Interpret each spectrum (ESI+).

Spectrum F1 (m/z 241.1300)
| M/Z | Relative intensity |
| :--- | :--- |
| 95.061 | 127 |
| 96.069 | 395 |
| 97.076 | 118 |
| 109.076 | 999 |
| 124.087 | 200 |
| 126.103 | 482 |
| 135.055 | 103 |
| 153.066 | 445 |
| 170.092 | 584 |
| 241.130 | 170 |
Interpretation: C10H16N4O3, seen as [M+H]+. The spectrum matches Anserine, Cn1cncc1CC(N=C(O)CCN)C(=O)O (MSI level 2). Compound class: Organic acids and derivatives > Peptidomimetics. Retention time: 14 s.
Peak assignments: 241.130 = C10H17N4O3+ precursor | 170.092 = C7H12N3O2+ loss of C3H5NO | 153.066 = C7H9N2O2+ from *C(Cc1cncn1C)C(=O)O | 135.055 = C7H7N2O+ | 126.103 = C6H12N3+ | 124.087 = C6H10N3+ | 109.076 = C6H9N2+ | 97.076 = C5H9N2+ from *Cc1cncn1C | 95.061 = C5H7N2+ from *Cc1cncn1C

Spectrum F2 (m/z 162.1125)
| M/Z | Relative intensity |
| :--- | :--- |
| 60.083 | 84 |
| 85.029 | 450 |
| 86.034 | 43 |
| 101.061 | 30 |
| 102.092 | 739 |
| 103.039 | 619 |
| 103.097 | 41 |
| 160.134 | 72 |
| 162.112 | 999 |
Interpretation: Carnitine, C7H15NO3, [M+H]+, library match (level 2). SMILES C[N+](C)(C)CC(O)CC(=O)[O-]. Compound class: Organonitrogen compounds. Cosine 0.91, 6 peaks. Retention time: 15 s.
Peak assignments: 162.112 = C7H16NO3+ precursor | 103.039 = C4H7O3+ loss of C3H9N | 85.029 = C4H5O2+ acylcarnitine marker

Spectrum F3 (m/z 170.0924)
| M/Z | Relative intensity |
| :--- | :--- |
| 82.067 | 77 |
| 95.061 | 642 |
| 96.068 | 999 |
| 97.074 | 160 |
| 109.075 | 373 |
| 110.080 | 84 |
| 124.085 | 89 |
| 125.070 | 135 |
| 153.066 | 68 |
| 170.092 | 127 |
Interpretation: C7H11N3O2, seen as [M+H]+. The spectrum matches 3-methylhistidine, Cn1cncc1CC(N)C(=O)O (MSI level 2). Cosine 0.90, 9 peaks. Co-elutes with F1, which gives this ion as a fragment: possibly formed in the source. Retention time: 17 s.
Peak assignments: 170.092 = C7H12N3O2+ precursor | 153.066 = C7H9N2O2+ loss of NH3 | 125.070 = C6H9N2O+ loss of CH3NO | 109.075 = C6H9N2+ loss of CH3NO2 | 95.061 = C5H7N2+ from *Cc1cncn1C

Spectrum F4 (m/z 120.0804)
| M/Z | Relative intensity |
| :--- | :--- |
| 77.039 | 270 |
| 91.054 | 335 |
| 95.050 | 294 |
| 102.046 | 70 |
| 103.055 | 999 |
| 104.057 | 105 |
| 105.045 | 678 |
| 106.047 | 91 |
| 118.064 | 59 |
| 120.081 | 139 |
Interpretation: The ion is C8H10N+. Possibly formed in the source. Estimated probability 1.00. Retention time: 29 s.
Peak assignments: 120.081 = C8H10N+ precursor | 103.055 = C8H7+ loss of NH3 | 91.054 = C7H7+ loss of CH3N | 77.039 = C6H5+ loss of C2H5N

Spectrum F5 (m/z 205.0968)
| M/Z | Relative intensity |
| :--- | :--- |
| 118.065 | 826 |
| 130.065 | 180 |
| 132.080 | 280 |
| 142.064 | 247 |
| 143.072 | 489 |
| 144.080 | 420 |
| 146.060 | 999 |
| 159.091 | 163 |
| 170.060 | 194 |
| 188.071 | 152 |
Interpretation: C11H12N2O2, seen as [M+H]+. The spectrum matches Tryptophan, O=C(O)C(N)Cc1c[nH]c2ccccc12 (MSI level 2). Belongs to Organoheterocyclic compounds > Indoles and derivatives. Retention time: 53 s.
Peak assignments: 188.071 = C11H10NO2+ loss of NH3 | 170.060 = C11H8NO+ loss of H2O + NH3 | 159.091 = C10H11N2+ tryptophan immonium | 146.060 = C9H8NO+ loss of C2H5NO | 144.080 = C10H10N+ loss of CH3NO2 | 143.072 = C10H9N+• | 142.064 = C10H8N+ loss of CH5NO2 | 132.080 = C9H10N+ from *Cc1c[nH]c2ccccc12 | 130.065 = C9H8N+ indolylmethyl (quinolinium) | 118.065 = C8H8N+ from *c1c[nH]c2ccccc12

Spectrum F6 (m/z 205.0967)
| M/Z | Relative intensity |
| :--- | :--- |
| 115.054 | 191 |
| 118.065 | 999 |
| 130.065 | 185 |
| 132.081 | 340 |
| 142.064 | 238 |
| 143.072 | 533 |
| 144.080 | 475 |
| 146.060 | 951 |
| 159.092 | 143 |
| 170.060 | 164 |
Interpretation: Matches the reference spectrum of Tryptophan. Formula C11H12N2O2, ion [M+H]+, structure NC(Cc1c[nH]c2ccccc12)C(=O)O. Class: Indoles and derivatives. Retention time: 56 s.
Peak assignments: 170.060 = C11H8NO+ loss of H2O + NH3 | 159.092 = C10H11N2+ tryptophan immonium | 146.060 = C9H8NO+ loss of C2H5NO | 144.080 = C10H10N+ loss of CH3NO2 | 143.072 = C10H9N+• | 142.064 = C10H8N+ loss of CH5NO2 | 132.081 = C9H10N+ from *Cc1c[nH]c2ccccc12 | 130.065 = C9H8N+ indolylmethyl (quinolinium) | 118.065 = C8H8N+ from *c1c[nH]c2ccccc12 | 115.054 = C9H7+ loss of C2H6N2O2

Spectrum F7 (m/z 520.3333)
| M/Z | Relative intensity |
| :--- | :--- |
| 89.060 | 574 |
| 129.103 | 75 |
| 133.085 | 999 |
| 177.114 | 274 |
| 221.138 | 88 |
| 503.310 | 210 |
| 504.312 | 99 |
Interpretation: The ion is C22H50NO12+. Class: Organooxygen compounds. Estimated probability 0.98. Retention time: 223 s.
Peak assignments: 221.138 = C10H21O5+ | 177.114 = C11H15NO+• | 133.085 = C6H13O3+ | 89.060 = C4H9O2+

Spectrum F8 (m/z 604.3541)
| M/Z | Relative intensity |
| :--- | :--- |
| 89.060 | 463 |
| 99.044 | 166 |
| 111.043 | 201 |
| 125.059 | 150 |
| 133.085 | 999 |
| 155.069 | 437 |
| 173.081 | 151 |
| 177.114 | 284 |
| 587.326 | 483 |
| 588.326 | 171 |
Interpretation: The ion is C26H54NO14+. Estimated probability 0.98. Retention time: 227 s.
Peak assignments: 588.326 = C25H50NO14+ loss of CH4 | 587.326 = C26H51O14+ loss of NH3 | 177.114 = C11H15NO+• | 173.081 = C8H13O4+ | 155.069 = C8H11O3+ | 133.085 = C6H13O3+ | 125.059 = C7H9O2+ | 99.044 = C5H7O2+ | 89.060 = C4H9O2+

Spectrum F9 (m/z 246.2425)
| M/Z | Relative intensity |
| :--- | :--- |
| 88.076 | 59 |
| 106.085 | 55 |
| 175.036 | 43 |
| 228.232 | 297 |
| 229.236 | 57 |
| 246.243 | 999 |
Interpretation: The ion is C14H32NO2+. Class: Fatty Acyls. Estimated probability 1.00. Retention time: 302 s.
Peak assignments: 246.243 = C14H32NO2+ precursor | 228.232 = C14H30NO+ loss of H2O

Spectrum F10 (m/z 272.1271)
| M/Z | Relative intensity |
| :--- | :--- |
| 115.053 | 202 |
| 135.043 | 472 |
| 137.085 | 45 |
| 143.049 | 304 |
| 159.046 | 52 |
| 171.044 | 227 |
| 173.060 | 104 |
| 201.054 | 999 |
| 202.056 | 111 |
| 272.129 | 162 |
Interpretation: [M+H]+, C16H17NO3, O=C(C=CC=Cc1ccc2c(c1)OCO2)N1CCCC1, Piperyline [level 2]. Retention time: 333 s.
Peak assignments: 272.129 = C16H18NO3+ precursor | 201.054 = C12H9O3+ from *C(=O)C=CC=Cc1ccc2c(c1)OCO2 | 173.060 = C11H9O2+ from *C=CC=Cc1ccc2c(c1)OCO2 | 171.044 = C11H7O2+ | 143.049 = C10H7O+ | 135.043 = C8H7O2+ | 115.053 = C9H7+

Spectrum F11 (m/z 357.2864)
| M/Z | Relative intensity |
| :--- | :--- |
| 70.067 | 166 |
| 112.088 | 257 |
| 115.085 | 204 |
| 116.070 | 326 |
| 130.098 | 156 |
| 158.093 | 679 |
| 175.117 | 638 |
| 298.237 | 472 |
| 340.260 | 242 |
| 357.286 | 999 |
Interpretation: [M+H]+ of Arg-C12:0 (C18H36N4O3); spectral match. CCCCCCCCCCCC(=O)NC(CCCN=C(N)N)C(=O)O Chain, branch and double-bond positions are not determined. Retention time: 340 s.
Peak assignments: 357.286 = C18H37N4O3+ precursor | 340.260 = C18H34N3O3+ loss of NH3 | 298.237 = C17H32NO3+ loss of CH5N3 | 158.093 = C6H12N3O2+ | 130.098 = C5H12N3O+ | 116.070 = C5H10NO2+ | 112.088 = C5H10N3+

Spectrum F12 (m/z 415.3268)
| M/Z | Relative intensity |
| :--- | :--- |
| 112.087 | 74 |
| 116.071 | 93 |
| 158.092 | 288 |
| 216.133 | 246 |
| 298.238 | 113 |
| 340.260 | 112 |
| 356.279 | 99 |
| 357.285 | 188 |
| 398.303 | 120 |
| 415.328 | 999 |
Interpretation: Likely formula C21H42N4O4 ([M+H]+, ion C21H43N4O4+). Class: Carboxylic acids and derivatives. Estimated probability 0.97. Retention time: 348 s.
Peak assignments: 415.328 = C21H43N4O4+ precursor | 398.303 = C21H40N3O4+ loss of NH3 | 357.285 = C18H37N4O3+ loss of C3H6O | 356.279 = C20H38NO4+ loss of CH5N3 | 340.260 = C18H34N3O3+ loss of C3H9NO | 298.238 = C17H32NO3+ | 216.133 = C9H18N3O3+ | 158.092 = C6H12N3O2+ | 116.071 = C5H10NO2+ | 112.087 = C5H10N3+

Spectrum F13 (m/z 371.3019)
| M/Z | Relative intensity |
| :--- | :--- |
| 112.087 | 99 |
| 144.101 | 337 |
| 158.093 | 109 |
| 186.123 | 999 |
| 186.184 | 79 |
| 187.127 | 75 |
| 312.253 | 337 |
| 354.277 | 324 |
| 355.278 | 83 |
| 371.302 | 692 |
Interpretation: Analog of Arg-C11:0 (CCCCCCCCCCC(=O)NC(CCCN=C(N)N)C(=O)O); mass difference +28.0313, +C2H4. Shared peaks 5, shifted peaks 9. So [M+H]+ of C19H38N4O3. Likely change: C2H4 more (chain two carbons longer, or two methyls). The link is tentative. Retention time: 351 s.
Peak assignments: 371.302 = C19H39N4O3+ precursor | 354.277 = C19H36N3O3+ loss of NH3 | 312.253 = C18H34NO3+ loss of CH5N3 | 186.184 = C11H24NO+ | 186.123 = C8H16N3O2+ | 158.093 = C6H12N3O2+ | 144.101 = C7H14NO2+ | 112.087 = C5H10N3+

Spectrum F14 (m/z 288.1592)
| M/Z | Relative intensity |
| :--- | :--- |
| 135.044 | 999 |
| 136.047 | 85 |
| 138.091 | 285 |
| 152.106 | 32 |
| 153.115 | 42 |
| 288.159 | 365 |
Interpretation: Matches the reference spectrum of Piperanine. Formula C17H21NO3, ion [M+H]+, structure O=C(C=CCCc1ccc2c(c1)OCO2)N1CCCCC1. Retention time: 356 s.
Peak assignments: 288.159 = C17H22NO3+ precursor | 152.106 = C9H14NO+ from *CC=CC(=O)N1CCCCC1 | 138.091 = C8H12NO+ from *C=CC(=O)N1CCCCC1 | 135.044 = C8H7O2+ methylenedioxybenzyl or methoxybenzoyl

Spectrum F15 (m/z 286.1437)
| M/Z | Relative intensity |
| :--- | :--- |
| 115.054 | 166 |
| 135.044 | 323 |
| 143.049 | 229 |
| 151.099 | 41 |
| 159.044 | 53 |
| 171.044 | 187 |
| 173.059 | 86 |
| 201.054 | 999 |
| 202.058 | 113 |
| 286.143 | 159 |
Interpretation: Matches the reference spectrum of Piperine. Formula C17H19NO3, ion [M+H]+, structure O=C(C=CC=Cc1ccc2c(c1)OCO2)N1CCCCC1. Belongs to Alkaloids and derivatives. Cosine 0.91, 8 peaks. Retention time: 361 s.
Peak assignments: 286.143 = C17H20NO3+ precursor | 201.054 = C12H9O3+ from *C(=O)C=CC=Cc1ccc2c(c1)OCO2 | 173.059 = C11H9O2+ from *C=CC=Cc1ccc2c(c1)OCO2 | 171.044 = C11H7O2+ | 159.044 = C10H7O2+ | 143.049 = C10H7O+ | 135.044 = C8H7O2+ | 115.054 = C9H7+

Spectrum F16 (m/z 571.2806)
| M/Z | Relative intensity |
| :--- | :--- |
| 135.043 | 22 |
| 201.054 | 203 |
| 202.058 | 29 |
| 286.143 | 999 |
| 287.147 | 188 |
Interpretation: The ion is C34H39N2O6+. Class: Benzodioxoles. Estimated probability 1.00. Retention time: 363 s.
Peak assignments: 286.143 = C17H20NO3+ | 201.054 = C12H9O3+

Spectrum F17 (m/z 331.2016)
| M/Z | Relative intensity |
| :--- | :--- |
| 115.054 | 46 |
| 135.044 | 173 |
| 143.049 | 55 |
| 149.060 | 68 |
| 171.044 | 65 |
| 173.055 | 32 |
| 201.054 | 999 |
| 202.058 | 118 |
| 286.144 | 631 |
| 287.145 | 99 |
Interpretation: Likely formula C19H26N2O3 ([M+H]+, ion C19H27N2O3+). Class: Benzodioxoles. Estimated probability 0.99. Retention time: 366 s.
Peak assignments: 286.144 = C17H20NO3+ loss of C2H7N | 201.054 = C12H9O3+ | 171.044 = C11H7O2+ | 149.060 = C9H9O2+ | 143.049 = C10H7O+ | 135.044 = C8H7O2+ | 115.054 = C9H7+

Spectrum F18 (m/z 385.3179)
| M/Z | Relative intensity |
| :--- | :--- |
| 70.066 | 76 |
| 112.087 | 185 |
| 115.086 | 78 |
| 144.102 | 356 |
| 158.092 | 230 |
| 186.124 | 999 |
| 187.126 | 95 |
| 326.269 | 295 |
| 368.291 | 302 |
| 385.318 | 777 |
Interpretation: The ion is C20H41N4O3+. Class: Carboxylic acids and derivatives. Estimated probability 1.00. Retention time: 367 s.
Peak assignments: 385.318 = C20H41N4O3+ precursor | 368.291 = C20H38N3O3+ loss of NH3 | 326.269 = C19H36NO3+ loss of CH5N3 | 186.124 = C8H16N3O2+ | 158.092 = C6H12N3O2+ | 144.102 = C7H14NO2+ | 115.086 = C5H11N2O+ | 112.087 = C5H10N3+

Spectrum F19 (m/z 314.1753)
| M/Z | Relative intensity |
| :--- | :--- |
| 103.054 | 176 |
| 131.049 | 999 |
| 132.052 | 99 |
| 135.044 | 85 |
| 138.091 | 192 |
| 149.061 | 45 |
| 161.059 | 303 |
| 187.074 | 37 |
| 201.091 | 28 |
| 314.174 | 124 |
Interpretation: The ion is C19H24NO3+. Estimated probability 1.00. Retention time: 388 s.
Peak assignments: 314.174 = C19H24NO3+ precursor | 161.059 = C10H9O2+ | 138.091 = C8H12NO+ | 135.044 = C8H7O2+ | 131.049 = C9H7O+ | 103.054 = C8H7+

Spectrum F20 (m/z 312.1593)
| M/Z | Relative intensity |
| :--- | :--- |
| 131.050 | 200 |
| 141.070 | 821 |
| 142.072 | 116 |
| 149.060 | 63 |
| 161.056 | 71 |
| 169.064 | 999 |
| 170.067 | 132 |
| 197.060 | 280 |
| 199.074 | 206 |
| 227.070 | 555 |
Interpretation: The ion is C19H22NO3+. Class: Benzodioxoles. Estimated probability 1.00. Retention time: 393 s.
Peak assignments: 227.070 = C14H11O3+ loss of C5H11N | 199.074 = C13H11O2+ | 197.060 = C13H9O2+ | 169.064 = C12H9O+ | 149.060 = C9H9O2+ | 141.070 = C11H9+ | 131.050 = C9H7O+

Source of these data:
Source given for the study: food metagenome
Instrument: maXis
Extract: ethanol
Material: honey maple turkey
Method: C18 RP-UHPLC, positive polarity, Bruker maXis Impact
Dataset: GFOP - Food - Plate5 meat
Repository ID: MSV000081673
